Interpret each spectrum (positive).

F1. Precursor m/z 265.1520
84.0879 70
92.0566 60
103.0528 565 C8H7+
104.0533 75
118.0850 64 C5H12NO2+
120.0796 999 C8H10N+
121.0849 143
130.0668 59
134.0900 63
149.0893 62
163.1194 61
190.1302 64
199.1153 69
215.1020 66
Likely formula C14H20N2O3 ([M+H]+, ion C14H21N2O3+). Class: Carboxylic acids and derivatives. tR 2.8 min.

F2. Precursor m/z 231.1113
115.0538 51 C9H7+
117.0596 87
129.0659 51 C5H9N2O2+
130.0646 272 C9H8N+ indolylmethyl (quinolinium)
142.0649 113 C10H8N+ loss of C3H7NO2
143.0724 999
144.0767 137
154.0629 100
156.0791 176 C11H10N+ loss of C2H5NO2
157.0849 112
158.0946 399 C11H12N+ loss of C2H3NO2
167.0725 167
168.0798 330 C12H10N+ loss of CH5NO2
169.0855 50
Neutral formula C13H14N2O2 ([M+H]+); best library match Tetrahydroharman-3-carboxylic acid, SMILES CC1NC(C(=O)O)Cc2c1[nH]c1ccccc21. Isomers are not excluded. Belongs to Alkaloids and derivatives > Harmala alkaloids. tR 3.0 min.

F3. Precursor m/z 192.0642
91.0546 132 C7H7+
104.0496 121 C7H6N+ loss of C3H4O3
117.0582 48
118.0650 93 C8H8N+ loss of C2H2O3
128.0478 999 C9H6N+ loss of CH2O2 + H2O
129.0470 160
132.0427 318 C8H6NO+ loss of C2H4O2
133.0488 35
146.0575 755
147.0601 69
Putatively (2-oxo-2,3-dihydro-1H-indol-3-yl)acetic acid (C10H9NO3, [M+H]+): O=C(O)CC1C(=O)Nc2ccccc21 Alternative with the same formula: 2-oxo-1,2,3,4-tetrahydroquinoline-4-carboxylic acid (O=C1CC(C(=O)O)c2ccccc2N1). Compound class: Organoheterocyclic compounds > Indoles and derivatives. tR 3.3 min.

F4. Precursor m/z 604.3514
83.0490 169 C5H7O+
87.0429 232 C4H7O2+
89.0604 755 C4H9O2+
99.0442 518 C5H7O2+
111.0442 336 C6H7O2+
125.0603 430 C7H9O2+
133.0858 999 C6H13O3+
155.0689 674 C8H11O3+
177.1106 473 C8H17O4+
199.0918 191
239.1442 191 C17H19O+
287.1459 227 C14H23O6+
305.1561 177 C14H25O7+
587.3269 336 C26H51O14+ loss of NH3
Likely formula C26H50O14 ([M+NH4]+, ion C26H54NO14+). tR 3.5 min.

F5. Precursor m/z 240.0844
79.0590 82
91.0520 152
106.0643 680 C7H8N+
107.0374 320
107.0666 105
119.0415 83
119.0867 198
134.0600 738 C8H8NO+
135.0309 876
135.0670 159
136.0353 95
153.0413 999
162.0545 749 C9H8NO2+ loss of C2H6O3
180.0640 401 C9H10NO3+ loss of C2H4O2
Likely formula C11H13NO5 ([M+H]+, ion C11H14NO5+). Class: Carboxylic acids and derivatives. tR 3.5 min.

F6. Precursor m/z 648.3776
87.0445 145 C4H7O2+
89.0594 338 C4H9O2+
99.0428 202 C5H7O2+
111.0428 262 C6H7O2+
131.0672 146
133.0844 999 C6H13O3+
134.0867 146
137.0578 119
155.0692 411 C8H11O3+
173.0789 183 C8H13O4+
177.1105 446 C8H17O4+
199.0940 190
243.1246 152
631.3502 368 C28H55O15+ loss of NH3
Likely formula C28H54O15 ([M+NH4]+, ion C28H58NO15+). tR 3.5 min.
Candidates for C28H54O15 [M+NH4]+, with the chance of each: OCCOCCOCCOCCOCCOCCOC1COC2C(OCCOCCOCCOCCOCCO)COC12 (in silico): 8%; O=C(O)CCCCC(=O)OCCOCCOCCOCCOCCOCCOCCOCCOCCOCCOCCO: 5%; none of these: 87%

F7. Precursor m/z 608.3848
89.0594 557 C4H9O2+ from *CCOCCO
110.0702 44
129.0984 64
131.0671 69
133.0863 999 C6H13O3+ from *CCOCCOCCO
134.0870 69
135.1007 39
175.0917 43
177.1085 374
200.1040 39
221.1379 100 C10H21O5+ from *CCOCCOCCOCCOCCO
265.1611 69
591.3561 164 C26H55O14+ loss of NH3
608.3797 59 C26H58NO14+ precursor
[M+NH4]+ of C26H54O14: HO-PEG13-OH, OCCOCCOCCOCCOCCOCCOCCOCCOCCOCCOCCOCCOCCO. Class: Organooxygen compounds. tR 3.6 min.
Candidates for C26H54O14 [M+NH4]+, with the chance of each: HO-PEG13-OH, OCCOCCOCCOCCOCCOCCOCCOCCOCCOCCOCCOCCOCCO: 93%; none of these: 7%

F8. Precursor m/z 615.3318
157.0959 319 C7H13N2O2+
167.0806 575 C8H11N2O2+
185.0908 773 C8H13N2O3+
201.1227 905 C9H17N2O3+
203.1389 238 C9H19N2O3+
280.1627 470
281.1641 228
290.1704 180 C12H24N3O5+
292.0960 157
298.1739 278 C14H24N3O4+
387.2187 999
388.2301 182
395.1917 333
613.3420 250
Likely formula C27H46N6O10 ([M+H]+, ion C27H47N6O10+). Class: Polypeptides. tR 3.6 min.

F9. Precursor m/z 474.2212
126.0908 37
281.0921 105 C16H13N2O3+
299.1014 752 C16H15N2O4+
300.1052 175
317.1119 999 C16H17N2O5+
318.1171 162
Composition C24H32N3O7+; not identified further. tR 3.8 min.

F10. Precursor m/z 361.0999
106.0655 86 C7H8N+
134.0568 156
162.0532 999 C9H8NO2+
163.0566 54
180.0628 797
181.0658 125
Likely formula C17H16N2O7 ([M+H]+, ion C17H17N2O7+). tR 3.8 min.

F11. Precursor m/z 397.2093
126.0897 44 C7H12NO+
150.0894 76 C9H12NO+
180.0989 36
197.0836 56
198.0883 70
199.0982 69
212.1096 166
213.1107 48
254.1178 34
272.1275 999 C16H18NO3+
273.1296 147
Composition C23H29N2O4+; not identified further. tR 4.0 min.

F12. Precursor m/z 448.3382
100.0750 51 C5H10NO+
128.0701 118 C6H10NO2+
161.1301 75
180.0991 45
255.2100 44 C19H27+
273.2212 44 C19H29O+
430.3293 999 C27H44NO3+ loss of H2O
431.3313 263
432.3392 38
Composition C27H46NO4+; not identified further. Class: Steroids and steroid derivatives. tR 4.4 min.

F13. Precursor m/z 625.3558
180.1000 45
301.1498 98 C12H21N4O5+
329.1458 59
343.1599 125 C14H23N4O6+
344.1685 350 C16H26NO7+
345.1723 57
466.2317 42 C26H32N3O5+
468.2436 999 C26H34N3O5+
469.2478 305
470.2504 57
593.3275 680 C33H45N4O6+ loss of CH4O
594.3303 208
595.3336 49
Likely formula C34H48N4O7 ([M+H]+, ion C34H49N4O7+). Class: Tetrapyrroles and derivatives. tR 4.4 min.

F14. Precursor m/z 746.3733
150.0884 26
180.0993 93
275.1742 154
293.1838 44
392.1938 25
410.1994 34
454.1940 240
455.1935 52
468.2457 55
593.3293 116
594.3326 46
728.3633 45 C43H49F3N3O4+ loss of H2O
744.3569 36
746.3724 999 C43H51F3N3O5+ precursor
Best formula C43H50F3N3O5 as [M+H]+; not identified further. tR 4.7 min.

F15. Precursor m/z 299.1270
77.0365 59
91.0528 68 C7H7+
103.0522 94
105.0683 106 C8H9+
107.0485 999 C7H7O+
123.0782 61
131.0505 65
133.0642 431 C9H9O+
145.0636 284 C10H9O+
146.0731 103
155.0835 67
175.1103 101 C12H15O+
183.1195 62
245.0973 81 C18H13O+ loss of 3 H2O
Likely formula C18H18O4 ([M+H]+, ion C18H19O4+). tR 4.9 min.

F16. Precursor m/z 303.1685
120.0794 294 C8H10N+
148.0751 230 C9H10NO+
180.0979 301
200.0930 251
213.0994 358
214.1113 326
215.1167 859 C13H15N2O+ loss of C4H8O2
215.1519 263 C14H19N2+ loss of C3H4O3
227.1158 307 C14H15N2O+ loss of C3H8O2
228.1213 564
229.1330 413 C14H17N2O+ loss of C3H6O2
230.1373 226
243.1468 999 C15H19N2O+ loss of C2H4O2
244.1491 197
Composition C17H23N2O3+; not identified further. Class: Tetrapyrroles and derivatives. May be an in-source fragment. tR 5.1 min.

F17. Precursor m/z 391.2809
105.0699 199 C8H9+
107.0844 225 C8H11+
119.0844 211 C9H11+
145.1003 999 C11H13+
147.1157 333 C11H15+
149.1306 367 C11H17+
159.1149 244
199.1465 472 C15H19+
201.1605 349
213.1612 279 C16H21+
215.1779 279 C16H23+
227.1763 303
309.2542 897 C23H33+ loss of CH6O4
355.2593 290 C24H35O2+ loss of 2 H2O
[M+H]+ of 12-Ketolithocholic acid (C24H38O4); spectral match. CC(CCC(=O)O)C1CCC2C3CCC4CC(O)CCC4(C)C3CC(=O)C12C Regioisomers cannot be ruled out by MS2. (Steroids and steroid derivatives). tR 5.9 min.

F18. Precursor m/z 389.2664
107.0842 456 C8H11+
133.1003 333 C10H13+
143.0857 290 C11H11+
145.1001 999 C11H13+
147.1165 976 C11H15+
159.1160 292 C12H15+
171.1158 380 C13H15+
183.1148 270 C14H15+
185.1298 268
197.1260 276
199.1465 530 C15H19+
211.1449 285
213.1634 341 C16H21+
325.2503 631 C23H33O+ loss of CH2O2 + H2O
Composition C24H37O4+; not identified further. Class: Steroids and steroid derivatives. tR 6.0 min.

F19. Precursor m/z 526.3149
145.1006 446 C11H13+
149.1329 176 C11H17+
159.1169 88 C12H15+
199.1491 170
201.1633 116 C15H21+
213.1617 98 C16H21+
215.1793 131 C16H23+
245.1542 83
309.2584 999
310.2603 234
319.2419 106 C21H35S+
337.2527 211 C21H37OS+
355.2638 327
356.2682 114
Formula only (level 4): ion C28H48NO6S+; adduct uncertain. tR 6.2 min.

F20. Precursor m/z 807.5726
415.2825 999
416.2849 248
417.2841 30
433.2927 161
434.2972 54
Composition C48H80NaO8+; not identified further. Class: Steroids and steroid derivatives. tR 6.3 min.

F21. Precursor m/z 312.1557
105.0327 426 C7H5O+
110.0943 67
115.0538 84 C9H7+
128.0625 71
131.0484 66 C9H7O+
141.0681 999 C11H9+
149.0600 95 C9H9O2+
169.0621 736
170.0655 95
197.0543 77
199.0735 157 C13H11O2+
199.1042 61
227.0662 122
228.0727 63
Composition C19H22NO3+; not identified further. Class: Benzodioxoles. tR 6.4 min.

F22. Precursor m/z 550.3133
113.0618 33
121.1026 18
130.0686 16
136.1107 21 C9H14N+
180.0979 30
213.1241 22 C13H18NaO+
239.1214 19
397.2653 31
494.3139 20
504.2754 20
532.2991 226 C31H43NNaO5+ loss of H2O
533.3050 90
534.3226 22
550.3119 999 C31H45NNaO6+ precursor
Likely formula C31H45NO6 ([M+Na]+, ion C31H45NNaO6+). Class: Steroids and steroid derivatives. This ion alone may not settle the call. tR 6.5 min.

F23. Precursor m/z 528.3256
135.1160 377 C10H15+
136.0366 426
147.1150 328 C11H15+
154.0502 349 C7H8NO3+
175.1468 311 C13H19+
211.1473 299 C16H19+
215.1751 537
229.1536 454
236.0834 531
321.2521 313
337.2446 646
339.2627 559
340.2687 306
492.3057 999 C31H42NO4+ loss of 2 H2O
Likely formula C31H45NO6 ([M+H]+, ion C31H46NO6+). Class: Steroids and steroid derivatives. tR 6.5 min.
Candidates for C31H45NO6 [M+H]+, with the chance of each: CC(CCC(=O)Nc1ccc(O)c(C(=O)O)c1)C1CCC2C3CCC4CC(O)CCC4(C)C3CC(O)C12C (in silico): 13%; CC(CCC(=O)Nc1ccc(O)c(C(=O)O)c1)C1CCC2C3C(O)CC4CC(O)CCC4(C)C3CCC12C: 6%; none of these: 81%

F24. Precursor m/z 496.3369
104.1018 73
123.0365 79
124.9968 60
177.0806 79
181.0850 102 C10H13O3+
184.0724 999 C5H15NO4P+
197.1168 67 C11H17O3+
209.0816 112 C11H13O4+
220.1375 67
233.0983 65
237.1064 112
253.1408 70 C14H21O4+
313.2650 103
401.2940 79
Composition C24H51NO7P+; not identified further. Class: Glycerophospholipids. tR 6.6 min.

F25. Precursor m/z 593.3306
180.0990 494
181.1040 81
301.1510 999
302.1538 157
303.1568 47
Composition C33H45N4O6+; not identified further. Class: Tetrapyrroles and derivatives. tR 7.2 min.

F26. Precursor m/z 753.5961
135.1156 76 C10H15+
149.1321 169 C11H17+
181.1256 59
189.1665 62
195.1369 161 C12H19O2+
203.1793 86 C15H23+
209.1497 76
223.1633 83
245.2235 64 C18H29+
263.1980 68 C17H27O2+
323.2726 62 C24H35+
341.2816 216 C24H37O+
359.2915 999 C24H39O2+
360.2955 242
Composition C48H81O6+; not identified further. Class: Steroids and steroid derivatives. tR 7.3 min.

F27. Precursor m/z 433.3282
109.1001 39
121.0997 41 C9H13+
133.1036 41
145.1017 81 C11H13+
147.1165 242 C11H15+
149.1307 45 C11H17+
159.1150 107 C12H15+
161.1321 239 C12H17+
173.1312 128 C13H17+
255.2099 999 C19H27+
256.2141 234
273.2217 647 C19H29O+
274.2245 139
415.3213 45 C27H43O3+ loss of H2O
Composition C27H45O4+; not identified further. tR 7.3 min.

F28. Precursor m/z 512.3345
121.1014 248 C9H13+
135.1151 484 C10H15+
149.1321 462 C11H17+
154.0496 360 C7H8NO3+
163.1468 317 C12H19+
177.1263 672 C12H17O+
189.1626 312 C14H21+
191.1411 289 C13H19O+
218.0800 290 C12H12NO3+
236.0899 636 C12H14NO4+
323.2723 476 C24H35+
341.2835 550 C24H37O+
494.3228 999 C31H44NO4+ loss of H2O
495.3255 414
Likely formula C31H45NO5 ([M+H]+, ion C31H46NO5+). Class: Steroids and steroid derivatives. tR 7.4 min.
Candidates for C31H45NO5 [M+H]+, with the chance of each: CC(CCC(=O)Nc1ccc(O)c(C(=O)O)c1)C1CCC2C3CCC4CC(O)CCC4(C)C3CCC12C (in silico): 20%; CC(CCC(=O)Nc1ccc(O)c(C(=O)O)c1)C1CCC2C3C(O)CC4CCCCC4(C)C3CCC12C: 5%; none of these: 75%

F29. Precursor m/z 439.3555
107.0880 178
109.1016 238 C8H13+
119.0850 289 C9H11+
121.0998 262 C9H13+
133.0998 222 C10H13+
135.1153 277 C10H15+
149.1344 307
175.1451 235
189.1631 672 C14H21+
190.1661 180
191.1738 379
201.1635 251 C15H21+
203.1792 999 C15H23+
205.1889 319
Composition C30H47O2+; not identified further. Class: Prenol lipids. tR 8.3 min.

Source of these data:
Organisms in the study include: Homo sapiens, Bacteria
Instrument: Orbitrap Fusion
Preparation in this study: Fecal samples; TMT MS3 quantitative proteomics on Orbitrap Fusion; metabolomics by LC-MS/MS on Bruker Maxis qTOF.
Dataset: UC Severity Multiomics MSV000082094
Tags: Ulcerative Colitis, Metaproteomics, Quantitative Proteomics
Repository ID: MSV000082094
